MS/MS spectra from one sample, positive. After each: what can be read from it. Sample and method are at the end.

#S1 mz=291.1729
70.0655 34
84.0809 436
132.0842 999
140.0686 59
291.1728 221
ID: Ion C13H27N2O3S+, likely [M+H]+ of C13H26N2O3S; structure open. Likely class: Carboxylic acids and derivatives. Confidence 1.00. RT = 2.2 min.
Peak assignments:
- m/z 291.1728 C13H27N2O3S+ (precursor)
- m/z 132.0842 C6H14NS+ (loss of C7H13NO3)
- m/z 84.0809 C5H10N+

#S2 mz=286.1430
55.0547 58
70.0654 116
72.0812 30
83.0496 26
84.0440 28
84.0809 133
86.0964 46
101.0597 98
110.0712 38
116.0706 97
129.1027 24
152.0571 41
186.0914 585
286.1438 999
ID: The ion is C17H20NO3+. Confidence 1.00. RT = 2.2 min.
Peak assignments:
- m/z 286.1438 C17H20NO3+ (precursor)
- m/z 186.0914 C12H12NO+ (loss of C5H8O2)
- m/z 116.0706 C5H10NO2+ (loss of C12H10O)
- m/z 101.0597 C5H9O2+ (loss of C12H11NO)
- m/z 86.0964 C5H12N+
- m/z 84.0809 C5H10N+
- m/z 84.0440 C4H6NO+
- m/z 83.0496 C5H7O+
- m/z 72.0812 C4H10N+
- m/z 70.0654 C4H8N+
- m/z 55.0547 C4H7+

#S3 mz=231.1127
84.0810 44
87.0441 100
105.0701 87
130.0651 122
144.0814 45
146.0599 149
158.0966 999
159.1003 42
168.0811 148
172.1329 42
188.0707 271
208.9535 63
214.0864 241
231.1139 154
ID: Putatively Tetrahydroharman-3-carboxylic acid (C13H14N2O2, [M+H]+): CC1NC(C(=O)O)Cc2c1[nH]c1ccccc21 A positional isomer or stereoisomer could give the same spectrum. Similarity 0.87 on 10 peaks. RT = 2.2 min.
Peak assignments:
- m/z 231.1139 C13H15N2O2+ (precursor)
- m/z 214.0864 C13H12NO2+ (loss of NH3)
- m/z 188.0707 C11H10NO2+ (loss of C2H5N)
- m/z 168.0811 C12H10N+ (loss of CH5NO2)
- m/z 158.0966 C11H12N+ (loss of C2H3NO2)
- m/z 146.0599 C9H8NO+ (loss of C4H7NO)
- m/z 144.0814 C10H10N+ (loss of C3H5NO2)
- m/z 130.0651 C9H8N+ indolylmethyl (quinolinium)

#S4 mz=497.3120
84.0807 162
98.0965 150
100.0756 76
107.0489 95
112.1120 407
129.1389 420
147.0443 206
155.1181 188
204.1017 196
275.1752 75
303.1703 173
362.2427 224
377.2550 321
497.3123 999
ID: Ion C28H41N4O4+, likely [M+H]+ of C28H40N4O4; structure open. Confidence 0.92. RT = 2.2 min.
Peak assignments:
- m/z 497.3123 C28H41N4O4+ (precursor)
- m/z 377.2550 C20H33N4O3+ (loss of C8H8O)
- m/z 362.2427 C20H32N3O3+ (loss of C8H9NO)
- m/z 303.1703 C17H23N2O3+ (loss of C11H18N2O)
- m/z 275.1752 C16H23N2O2+
- m/z 204.1017 C12H14NO2+
- m/z 155.1181 C8H15N2O+
- m/z 147.0443 C9H7O2+
- m/z 129.1389 C7H17N2+
- m/z 112.1120 C7H14N+
- m/z 107.0489 C7H7O+
- m/z 100.0756 C5H10NO+
- m/z 98.0965 C6H12N+
- m/z 84.0807 C5H10N+
Candidates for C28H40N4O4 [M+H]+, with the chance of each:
- O=C1CC(c2ccc(O)cc2)NCCCNCCCCN(C(=O)CCc2ccc(O)cc2)CCCN1 (in silico) (0.20)
- other (0.80)

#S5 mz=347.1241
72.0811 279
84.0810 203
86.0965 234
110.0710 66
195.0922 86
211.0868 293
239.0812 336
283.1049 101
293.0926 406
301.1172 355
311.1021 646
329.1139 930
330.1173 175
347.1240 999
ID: Ion formula probably C17H19N2O6+. Confidence 0.69. RT = 2.2 min.
Peak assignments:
- m/z 347.1240 C17H19N2O6+ (precursor)
- m/z 329.1139 C17H17N2O5+ (loss of H2O)
- m/z 311.1021 C17H15N2O4+ (loss of 2 H2O)
- m/z 301.1172 C16H17N2O4+ (loss of CH2O2)
- m/z 293.0926 C17H13N2O3+ (loss of 3 H2O)
- m/z 283.1049 C13H17NO6+•
- m/z 239.0812 C14H11N2O2+ (loss of C3H8O4)
- m/z 211.0868 C13H11N2O+ (loss of C4H8O5)
- m/z 195.0922 C13H11N2+ (loss of C4H8O6)
- m/z 86.0965 C5H12N+
- m/z 84.0810 C5H10N+
- m/z 72.0811 C4H10N+
Candidates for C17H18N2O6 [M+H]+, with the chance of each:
- O=C(O)c1cc2c([nH]c3ccccc32)c(C(O)CC(O)C(O)CO)n1 (in silico) (0.11)
- other (0.89)

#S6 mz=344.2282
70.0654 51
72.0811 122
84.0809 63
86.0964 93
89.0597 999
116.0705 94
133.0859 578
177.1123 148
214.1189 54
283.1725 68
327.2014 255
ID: C14H30O8, seen as [M+NH4]+; assigned to heptaethylene glycol, OCCOCCOCCOCCOCCOCCOCCO. Confidence 0.94. RT = 2.2 min.
Peak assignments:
- m/z 327.2014 C14H31O8+ (loss of NH3)
- m/z 177.1123 C8H17O4+ (*CCOCCOCCOCCO)
- m/z 133.0859 C6H13O3+ (*CCOCCOCCO)
- m/z 89.0597 C4H9O2+ (*CCOCCO)
Candidates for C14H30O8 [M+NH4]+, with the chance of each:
- heptaethylene glycol, OCCOCCOCCOCCOCCOCCOCCO (0.94)
- other (0.06)

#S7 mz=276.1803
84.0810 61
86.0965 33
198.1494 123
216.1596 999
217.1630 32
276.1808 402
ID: Ion C13H26NO5+, likely [M+H]+ of C13H25NO5; structure open. Confidence 0.95. RT = 2.2 min.
Peak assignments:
- m/z 276.1808 C13H26NO5+ (precursor)
- m/z 216.1596 C11H22NO3+ (loss of C2H4O2)
- m/z 198.1494 C11H20NO2+ (loss of C2H6O3)
- m/z 84.0810 C5H10N+ (loss of C8H16O5)

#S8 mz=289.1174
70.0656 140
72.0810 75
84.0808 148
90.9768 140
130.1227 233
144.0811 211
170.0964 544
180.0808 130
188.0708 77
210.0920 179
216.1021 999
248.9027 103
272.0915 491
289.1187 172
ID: The ion is C15H17N2O4+. Confidence 1.00. RT = 2.3 min.
Peak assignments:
- m/z 289.1187 C15H17N2O4+ (precursor)
- m/z 272.0915 C15H14NO4+ (loss of NH3)
- m/z 216.1021 C13H14NO2+ (loss of C2H3NO2)
- m/z 210.0920 C14H12NO+ (loss of CH5NO3)
- m/z 188.0708 C11H10NO2+ (loss of C4H7NO2)
- m/z 180.0808 C13H10N+ (loss of C2H7NO4)
- m/z 170.0964 C12H12N+ (loss of C3H5NO4)
- m/z 144.0811 C10H10N+ (loss of C5H7NO4)
- m/z 84.0808 C5H10N+
- m/z 72.0810 C4H10N+
- m/z 70.0656 C4H8N+

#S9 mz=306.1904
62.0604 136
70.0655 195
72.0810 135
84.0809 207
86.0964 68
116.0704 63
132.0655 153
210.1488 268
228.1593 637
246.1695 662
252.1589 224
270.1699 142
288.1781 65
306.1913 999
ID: Ion C14H28NO6+, likely [M+H]+ of C14H27NO6; structure open. Confidence 0.97. RT = 2.3 min.
Peak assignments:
- m/z 306.1913 C14H28NO6+ (precursor)
- m/z 270.1699 C14H24NO4+ (loss of 2 H2O)
- m/z 252.1589 C14H22NO3+ (loss of 3 H2O)
- m/z 246.1695 C12H24NO4+ (loss of C2H4O2)
- m/z 228.1593 C12H22NO3+ (loss of C2H6O3)
- m/z 210.1488 C12H20NO2+ (loss of C2H8O4)
- m/z 132.0655 C5H10NO3+ (loss of C9H18O3)
- m/z 116.0704 C5H10NO2+ (loss of C9H18O4)
- m/z 86.0964 C5H12N+
- m/z 84.0809 C5H10N+
- m/z 72.0810 C4H10N+
- m/z 70.0655 C4H8N+
- m/z 62.0604 C2H8NO+

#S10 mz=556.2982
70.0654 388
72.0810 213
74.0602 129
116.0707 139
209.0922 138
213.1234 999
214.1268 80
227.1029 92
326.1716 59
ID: Ion C25H42N5O9+, likely [M+H]+ of C25H41N5O9; structure open. Likely class: Polypeptides. Confidence 0.99. RT = 2.3 min.
Peak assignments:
- m/z 326.1716 C15H24N3O5+
- m/z 227.1029 C10H15N2O4+
- m/z 213.1234 C10H17N2O3+
- m/z 209.0922 C10H13N2O3+
- m/z 116.0707 C5H10NO2+
- m/z 74.0602 C3H8NO+
- m/z 72.0810 C4H10N+
- m/z 70.0654 C4H8N+
Candidates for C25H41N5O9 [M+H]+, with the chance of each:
- CC(=O)NC(C(=O)NC(C(=O)NC(C(=O)N1CCCC1C(=O)N1CCCC1C(=O)O)C(C)C)C(C)O)C(C)O (in silico) (0.20)
- other (0.80)

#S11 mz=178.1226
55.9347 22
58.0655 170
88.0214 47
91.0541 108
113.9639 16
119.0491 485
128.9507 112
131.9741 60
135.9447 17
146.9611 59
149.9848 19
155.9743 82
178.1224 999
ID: The ion is C11H16NO+. Confidence 1.00. RT = 2.3 min.
Peak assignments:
- m/z 178.1224 C11H16NO+ (precursor)
- m/z 119.0491 C8H7O+ (loss of C3H9N)
- m/z 91.0541 C7H7+ (loss of C4H9NO)
- m/z 58.0655 C3H8N+ (loss of C8H8O)
Candidates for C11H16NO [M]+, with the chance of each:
- (2-formylphenyl)methyl-trimethylazanium, C[N+](C)(C)Cc1ccccc1C=O (0.28)
- trimethyl(phenacyl)azanium, C[N+](C)(C)CC(=O)c1ccccc1 (0.17)
- (3-formylphenyl)methyl-trimethylazanium, C[N+](C)(C)Cc1cccc(C=O)c1 (0.11)
- (4-formylphenyl)methyl-trimethylazanium, C[N+](C)(C)Cc1ccc(C=O)cc1 (0.07)
- other (0.37)

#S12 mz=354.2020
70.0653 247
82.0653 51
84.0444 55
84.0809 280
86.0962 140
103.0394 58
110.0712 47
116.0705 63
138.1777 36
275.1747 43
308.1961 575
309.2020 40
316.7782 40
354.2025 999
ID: Formula C17H27N3O5 ([M+H]+), rings plus double bonds: 6. No structure assigned. RT = 2.3 min.
Peak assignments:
- m/z 354.2025 C17H28N3O5+ (precursor)
- m/z 308.1961 C16H26N3O3+ (loss of CH2O2)
- m/z 275.1747 C16H23N2O2+ (loss of CH5NO3)
- m/z 116.0705 C5H10NO2+
- m/z 110.0712 C5H8N3+
- m/z 103.0394 C4H7O3+
- m/z 86.0962 C5H12N+
- m/z 84.0809 C5H10N+
- m/z 84.0444 C4H6NO+
- m/z 82.0653 C5H8N+
- m/z 70.0653 C4H8N+

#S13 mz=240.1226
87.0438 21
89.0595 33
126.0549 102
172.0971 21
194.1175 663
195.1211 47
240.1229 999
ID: Ion C12H18NO4+, likely [M+H]+ of C12H17NO4; structure open. Likely class: Carboxylic acids and derivatives. Confidence 0.98. RT = 2.3 min.
Peak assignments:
- m/z 240.1229 C12H18NO4+ (precursor)
- m/z 194.1175 C11H16NO2+ (loss of CH2O2)
- m/z 126.0549 C6H8NO2+ (loss of C6H10O2)
- m/z 89.0595 C4H9O2+ (loss of C8H9NO2)

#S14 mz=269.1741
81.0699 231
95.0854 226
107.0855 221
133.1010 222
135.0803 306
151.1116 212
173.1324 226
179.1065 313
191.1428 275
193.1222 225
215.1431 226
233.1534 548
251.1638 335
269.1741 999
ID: Ion C15H25O4+, likely [M+H]+ of C15H24O4; structure open. Confidence 0.89. RT = 2.4 min.
Peak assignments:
- m/z 269.1741 C15H25O4+ (precursor)
- m/z 251.1638 C15H23O3+ (loss of H2O)
- m/z 233.1534 C15H21O2+ (loss of 2 H2O)
- m/z 215.1431 C15H19O+ (loss of 3 H2O)
- m/z 193.1222 C12H17O2+ (loss of C3H8O2)
- m/z 191.1428 C13H19O+ (loss of C2H6O3)
- m/z 179.1065 C11H15O2+ (loss of C4H10O2)
- m/z 173.1324 C13H17+ (loss of C2H8O4)
- m/z 151.1116 C10H15O+ (loss of C5H10O3)
- m/z 135.0803 C9H11O+ (loss of C6H14O3)
- m/z 133.1010 C10H13+ (loss of C5H12O4)
- m/z 107.0855 C8H11+ (loss of C7H14O4)
- m/z 95.0854 C7H11+ (loss of C8H14O4)
- m/z 81.0699 C6H9+ (loss of C9H16O4)
Candidates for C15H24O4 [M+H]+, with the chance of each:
- Deoxydihydro-artemisinin, CC1CCC2C(C)C(O)OC3OC4(C)CCC1C32O4 (0.10)
- CC1CCC2C(C)COC3OC4(C)CCC1C32OO4 (0.03)
- other (0.87)

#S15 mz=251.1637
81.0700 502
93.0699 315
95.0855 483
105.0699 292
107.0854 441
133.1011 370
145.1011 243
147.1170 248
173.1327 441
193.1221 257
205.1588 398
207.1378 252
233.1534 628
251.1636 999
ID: The ion is C15H23O3+. Confidence 1.00. RT = 2.4 min.
Peak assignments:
- m/z 251.1636 C15H23O3+ (precursor)
- m/z 233.1534 C15H21O2+ (loss of H2O)
- m/z 207.1378 C13H19O2+ (loss of C2H4O)
- m/z 205.1588 C14H21O+ (loss of CH2O2)
- m/z 193.1221 C12H17O2+ (loss of C3H6O)
- m/z 173.1327 C13H17+ (loss of C2H6O3)
- m/z 147.1170 C11H15+ (loss of C4H8O3)
- m/z 145.1011 C11H13+ (loss of C4H10O3)
- m/z 133.1011 C10H13+ (loss of C5H10O3)
- m/z 107.0854 C8H11+ (loss of C7H12O3)
- m/z 105.0699 C8H9+ (loss of C7H14O3)
- m/z 95.0855 C7H11+ (loss of C8H12O3)
- m/z 93.0699 C7H9+ (loss of C8H14O3)
- m/z 81.0700 C6H9+ (loss of C9H14O3)

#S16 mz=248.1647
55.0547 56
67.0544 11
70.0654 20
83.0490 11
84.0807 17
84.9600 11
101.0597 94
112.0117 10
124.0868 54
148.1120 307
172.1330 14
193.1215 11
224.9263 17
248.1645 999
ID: The ion is C15H22NO2+. Confidence 1.00. RT = 2.4 min.
Peak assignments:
- m/z 248.1645 C15H22NO2+ (precursor)
- m/z 172.1330 C9H18NO2+ (loss of C6H4)
- m/z 148.1120 C10H14N+ (loss of C5H8O2)
- m/z 101.0597 C5H9O2+ (loss of C10H13N)
- m/z 84.0807 C5H10N+ (loss of C10H12O2)
- m/z 70.0654 C4H8N+ (loss of C11H14O2)
- m/z 55.0547 C4H7+ (loss of C11H15NO2)

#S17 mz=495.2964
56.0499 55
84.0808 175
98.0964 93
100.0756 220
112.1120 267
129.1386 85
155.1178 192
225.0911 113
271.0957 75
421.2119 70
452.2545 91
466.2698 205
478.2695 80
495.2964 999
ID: Ion C28H39N4O4+, likely [M+H]+ of C28H38N4O4; structure open. Confidence 0.98. RT = 2.5 min.
Peak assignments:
- m/z 495.2964 C28H39N4O4+ (precursor)
- m/z 478.2695 C28H36N3O4+ (loss of NH3)
- m/z 466.2698 C27H36N3O4+ (loss of CH3N)
- m/z 452.2545 C26H34N3O4+ (loss of C2H5N)
- m/z 421.2119 C25H29N2O4+ (loss of C3H10N2)
- m/z 271.0957 C16H15O4+
- m/z 225.0911 C15H13O2+
- m/z 155.1178 C8H15N2O+
- m/z 129.1386 C7H17N2+
- m/z 112.1120 C7H14N+
- m/z 100.0756 C5H10NO+
- m/z 98.0964 C6H12N+
- m/z 84.0808 C5H10N+
- m/z 56.0499 C3H6N+
Candidates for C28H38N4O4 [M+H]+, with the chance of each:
- O=C1CC2NCCCNCCCCN(CCCN1)C(=O)CCc1ccc(O)c(c1)Oc1ccc2cc1 (in silico) (0.18)
- other (0.82)

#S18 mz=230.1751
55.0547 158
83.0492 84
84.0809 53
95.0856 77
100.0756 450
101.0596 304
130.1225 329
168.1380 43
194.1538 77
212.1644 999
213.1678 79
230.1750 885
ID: The ion is C12H24NO3+. Confidence 1.00. RT = 2.5 min.
Peak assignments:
- m/z 230.1750 C12H24NO3+ (precursor)
- m/z 212.1644 C12H22NO2+ (loss of H2O)
- m/z 194.1538 C12H20NO+ (loss of 2 H2O)
- m/z 168.1380 C10H18NO+ (loss of C2H6O2)
- m/z 130.1225 C7H16NO+ (loss of C5H8O2)
- m/z 101.0596 C5H9O2+ (loss of C7H15NO)
- m/z 100.0756 C5H10NO+ (loss of C7H14O2)
- m/z 95.0856 C7H11+ (loss of C5H13NO3)
- m/z 84.0809 C5H10N+ (loss of C7H14O3)
- m/z 83.0492 C5H7O+ (loss of C7H17NO2)
- m/z 55.0547 C4H7+ (loss of C8H17NO3)

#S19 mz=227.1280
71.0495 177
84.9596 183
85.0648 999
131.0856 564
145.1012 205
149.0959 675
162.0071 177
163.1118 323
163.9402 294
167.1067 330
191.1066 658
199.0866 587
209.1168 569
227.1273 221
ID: Formula C12H18O4, ion [M+H]+. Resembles 12-hydroxyjasmonic acid (O=C(O)CC1CCC(=O)C1CC=CCCO) but not peak for peak; possibly an isomer. RT = 2.5 min.
Peak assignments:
- m/z 227.1273 C12H19O4+ (precursor)
- m/z 209.1168 C12H17O3+ (loss of H2O)
- m/z 191.1066 C12H15O2+ (loss of 2 H2O)
- m/z 167.1067 C10H15O2+ (loss of C2H4O2)
- m/z 163.1118 C11H15O+ (loss of CH2O2 + H2O)
- m/z 149.0959 C10H13O+ (loss of C2H6O3)
- m/z 145.1012 C11H13+ (loss of CH6O4)
- m/z 131.0856 C10H11+ (loss of C2H8O4)
- m/z 85.0648 C5H9O+ (loss of C7H10O3)
- m/z 71.0495 C4H7O+ (loss of C8H12O3)

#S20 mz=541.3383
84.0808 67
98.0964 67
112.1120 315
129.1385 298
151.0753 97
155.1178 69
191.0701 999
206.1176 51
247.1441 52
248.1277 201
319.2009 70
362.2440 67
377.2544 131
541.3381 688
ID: Ion C30H45N4O5+, likely [M+H]+ of C30H44N4O5; structure open. Confidence 0.90. RT = 2.6 min.
Peak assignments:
- m/z 541.3381 C30H45N4O5+ (precursor)
- m/z 377.2544 C20H33N4O3+ (loss of C10H12O2)
- m/z 362.2440 C20H32N3O3+ (loss of C10H13NO2)
- m/z 319.2009 C18H27N2O3+
- m/z 248.1277 C14H18NO3+
- m/z 247.1441 C14H19N2O2+
- m/z 206.1176 C12H16NO2+
- m/z 191.0701 C11H11O3+
- m/z 155.1178 C8H15N2O+
- m/z 151.0753 C9H11O2+
- m/z 129.1385 C7H17N2+
- m/z 112.1120 C7H14N+
- m/z 98.0964 C6H12N+
- m/z 84.0808 C5H10N+

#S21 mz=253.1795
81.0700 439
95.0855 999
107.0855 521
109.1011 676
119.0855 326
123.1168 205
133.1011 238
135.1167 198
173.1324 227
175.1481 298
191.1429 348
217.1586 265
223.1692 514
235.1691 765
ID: Ion C15H25O3+, likely [M+H]+ of C15H24O3; structure open. Confidence 0.88. RT = 2.6 min.
Peak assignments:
- m/z 235.1691 C15H23O2+ (loss of H2O)
- m/z 223.1692 C14H23O2+ (loss of CH2O)
- m/z 217.1586 C15H21O+ (loss of 2 H2O)
- m/z 191.1429 C13H19O+ (loss of C2H6O2)
- m/z 175.1481 C13H19+ (loss of C2H6O3)
- m/z 173.1324 C13H17+ (loss of C2H8O3)
- m/z 135.1167 C10H15+ (loss of C5H10O3)
- m/z 133.1011 C10H13+ (loss of C5H12O3)
- m/z 123.1168 C9H15+ (loss of C6H10O3)
- m/z 119.0855 C9H11+ (loss of C6H14O3)
- m/z 109.1011 C8H13+ (loss of C7H12O3)
- m/z 107.0855 C8H11+ (loss of C7H14O3)
- m/z 95.0855 C7H11+ (loss of C8H14O3)
- m/z 81.0700 C6H9+ (loss of C9H16O3)

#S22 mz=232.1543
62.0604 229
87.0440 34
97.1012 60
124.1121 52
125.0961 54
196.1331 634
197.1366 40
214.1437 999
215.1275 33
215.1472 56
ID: The ion is C11H22NO4+. Confidence 1.00. RT = 2.6 min.
Peak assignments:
- m/z 214.1437 C11H20NO3+ (loss of H2O)
- m/z 196.1331 C11H18NO2+ (loss of 2 H2O)
- m/z 125.0961 C8H13O+ (loss of C3H9NO3)
- m/z 124.1121 C8H14N+ (loss of C3H8O4)
- m/z 97.1012 C7H13+ (loss of C4H9NO4)
- m/z 62.0604 C2H8NO+ (loss of C9H14O3)

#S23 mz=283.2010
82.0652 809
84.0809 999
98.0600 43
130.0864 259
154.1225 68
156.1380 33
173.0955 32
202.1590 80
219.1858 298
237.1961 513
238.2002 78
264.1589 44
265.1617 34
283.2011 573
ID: The ion is C15H27N2O3+. Confidence 0.96. RT = 2.6 min.
Peak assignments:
- m/z 283.2011 C15H27N2O3+ (precursor)
- m/z 237.1961 C14H25N2O+ (loss of CH2O2)
- m/z 219.1858 C14H23N2+ (loss of CH2O2 + H2O)
- m/z 202.1590 C14H20N+ (loss of CH7NO3)
- m/z 154.1225 C9H16NO+ (loss of C6H11NO2)
- m/z 130.0864 C6H12NO2+ (loss of C9H15NO)
- m/z 98.0600 C5H8NO+ (loss of C10H19NO2)
- m/z 84.0809 C5H10N+ (loss of C10H17NO3)
- m/z 82.0652 C5H8N+

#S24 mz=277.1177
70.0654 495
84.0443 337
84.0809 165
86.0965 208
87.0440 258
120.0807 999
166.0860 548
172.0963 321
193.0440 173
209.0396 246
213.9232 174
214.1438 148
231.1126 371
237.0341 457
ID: Ion C14H17N2O4+, likely [M+H]+ of C14H16N2O4; structure open. Confidence 0.74. RT = 2.6 min.
Peak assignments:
- m/z 231.1126 C13H15N2O2+ (loss of CH2O2)
- m/z 172.0963 C8H14NO3+ (loss of C6H3NO)
- m/z 166.0860 C9H12NO2+ (loss of C5H5NO2)
- m/z 120.0807 C8H10N+ (loss of C6H7NO4)
- m/z 87.0440 C4H7O2+ (loss of C10H10N2O2)
- m/z 86.0965 C5H12N+ (loss of C9H5NO4)
- m/z 84.0809 C5H10N+ (loss of C9H7NO4)
- m/z 84.0443 C4H6NO+ (loss of C10H11NO3)
- m/z 70.0654 C4H8N+

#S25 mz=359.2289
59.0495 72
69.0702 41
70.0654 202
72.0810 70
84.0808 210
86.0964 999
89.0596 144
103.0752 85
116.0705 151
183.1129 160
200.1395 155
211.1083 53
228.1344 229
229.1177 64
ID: Ion C16H31N4O5+, likely [M+H]+ of C16H30N4O5; structure open. Confidence 0.92. RT = 2.7 min.
Peak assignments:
- m/z 229.1177 C10H17N2O4+ (loss of C6H14N2O)
- m/z 228.1344 C10H18N3O3+ (loss of C6H13NO2)
- m/z 211.1083 C10H15N2O3+ (loss of C6H16N2O2)
- m/z 200.1395 C9H18N3O2+ (loss of C7H13NO3)
- m/z 183.1129 C9H15N2O2+ (loss of C7H16N2O3)
- m/z 116.0705 C5H10NO2+
- m/z 103.0752 C5H11O2+
- m/z 89.0596 C4H9O2+
- m/z 86.0964 C5H12N+
- m/z 84.0808 C5H10N+
- m/z 72.0810 C4H10N+
- m/z 70.0654 C4H8N+
- m/z 69.0702 C5H9+
- m/z 59.0495 C3H7O+

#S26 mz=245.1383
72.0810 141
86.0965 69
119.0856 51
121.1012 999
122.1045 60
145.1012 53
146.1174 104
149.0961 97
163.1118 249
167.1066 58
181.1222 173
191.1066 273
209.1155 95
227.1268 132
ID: Ion C12H21O5+, likely [M+H]+ of C12H20O5; structure open. Confidence 0.99. RT = 2.7 min.
Peak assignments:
- m/z 227.1268 C12H19O4+ (loss of H2O)
- m/z 191.1066 C12H15O2+ (loss of 3 H2O)
- m/z 181.1222 C11H17O2+ (loss of CH2O2 + H2O)
- m/z 167.1066 C10H15O2+ (loss of C2H6O3)
- m/z 163.1118 C11H15O+ (loss of CH6O4)
- m/z 149.0961 C10H13O+ (loss of C2H8O4)
- m/z 145.1012 C11H13+ (loss of CH8O5)
- m/z 121.1012 C9H13+ (loss of C3H8O5)
- m/z 119.0856 C9H11+ (loss of C3H10O5)

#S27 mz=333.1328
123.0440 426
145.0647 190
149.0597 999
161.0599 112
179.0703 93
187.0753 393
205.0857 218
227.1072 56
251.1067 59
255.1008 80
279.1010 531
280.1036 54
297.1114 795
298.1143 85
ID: The ion is C18H21O6+. Confidence 1.00. RT = 2.7 min.
Peak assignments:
- m/z 297.1114 C18H17O4+ (loss of 2 H2O)
- m/z 279.1010 C18H15O3+ (loss of 3 H2O)
- m/z 255.1008 C16H15O3+ (loss of C2H6O3)
- m/z 251.1067 C17H15O2+ (loss of CH6O4)
- m/z 227.1072 C15H15O2+ (loss of C3H6O4)
- m/z 205.0857 C12H13O3+ (loss of C6H8O3)
- m/z 187.0753 C12H11O2+ (loss of C6H10O4)
- m/z 179.0703 C10H11O3+ (loss of C8H10O3)
- m/z 161.0599 C10H9O2+ (loss of C8H12O4)
- m/z 149.0597 C9H9O2+ (loss of C9H12O4)
- m/z 145.0647 C10H9O+ (loss of C8H12O5)
- m/z 123.0440 C7H7O2+

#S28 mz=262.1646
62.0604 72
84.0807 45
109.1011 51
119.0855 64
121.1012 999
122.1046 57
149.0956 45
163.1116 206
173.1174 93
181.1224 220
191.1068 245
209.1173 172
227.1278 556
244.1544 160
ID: The ion is C12H24NO5+. Confidence 1.00. RT = 2.7 min.
Peak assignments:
- m/z 244.1544 C12H22NO4+ (loss of H2O)
- m/z 227.1278 C12H19O4+ (loss of H2O + NH3)
- m/z 209.1173 C12H17O3+ (loss of 2 H2O + NH3)
- m/z 191.1068 C12H15O2+ (loss of H9NO3)
- m/z 181.1224 C11H17O2+ (loss of CH7NO3)
- m/z 173.1174 C9H17O3+ (loss of C3H7NO2)
- m/z 163.1116 C11H15O+ (loss of CH9NO4)
- m/z 149.0956 C10H13O+ (loss of C2H11NO4)
- m/z 121.1012 C9H13+ (loss of C3H11NO5)
- m/z 119.0855 C9H11+ (loss of C3H13NO5)
- m/z 109.1011 C8H13+ (loss of C4H11NO5)

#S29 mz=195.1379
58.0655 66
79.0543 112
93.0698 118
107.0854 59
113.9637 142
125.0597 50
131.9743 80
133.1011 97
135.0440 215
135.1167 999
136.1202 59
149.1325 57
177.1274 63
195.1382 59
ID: The ion is C12H19O2+. Confidence 1.00. RT = 2.7 min.
Peak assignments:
- m/z 195.1382 C12H19O2+ (precursor)
- m/z 177.1274 C12H17O+ (loss of H2O)
- m/z 149.1325 C11H17+ (loss of CH2O2)
- m/z 135.1167 C10H15+ (loss of C2H4O2)
- m/z 133.1011 C10H13+ (loss of C2H6O2)
- m/z 125.0597 C7H9O2+ (loss of C5H10)
- m/z 107.0854 C8H11+ (loss of C4H8O2)
- m/z 93.0698 C7H9+ (loss of C5H10O2)
- m/z 79.0543 C6H7+ (loss of C6H12O2)

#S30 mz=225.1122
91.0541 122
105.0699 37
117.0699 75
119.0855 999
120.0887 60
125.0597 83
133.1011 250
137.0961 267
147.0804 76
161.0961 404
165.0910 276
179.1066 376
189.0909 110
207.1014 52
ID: The ion is C12H17O4+. Confidence 1.00. RT = 2.7 min.
Peak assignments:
- m/z 207.1014 C12H15O3+ (loss of H2O)
- m/z 189.0909 C12H13O2+ (loss of 2 H2O)
- m/z 179.1066 C11H15O2+ (loss of CH2O2)
- m/z 165.0910 C10H13O2+ (loss of C2H4O2)
- m/z 161.0961 C11H13O+ (loss of CH2O2 + H2O)
- m/z 147.0804 C10H11O+ (loss of C2H6O3)
- m/z 137.0961 C9H13O+ (loss of C3H4O3)
- m/z 133.1011 C10H13+ (loss of C2H4O4)
- m/z 125.0597 C7H9O2+ (loss of C5H8O2)
- m/z 119.0855 C9H11+ (loss of C3H6O4)
- m/z 117.0699 C9H9+ (loss of C3H8O4)
- m/z 91.0541 C7H7+ (loss of C5H10O4)

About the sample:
Source: Mus musculus
Instrument: Q Exactive
Preparation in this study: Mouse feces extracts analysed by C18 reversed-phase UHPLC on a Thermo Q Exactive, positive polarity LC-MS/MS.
Material: feces
Medium: normal chow diet
Genotype: wild type
Data set: SEED - Fpr1
Keywords: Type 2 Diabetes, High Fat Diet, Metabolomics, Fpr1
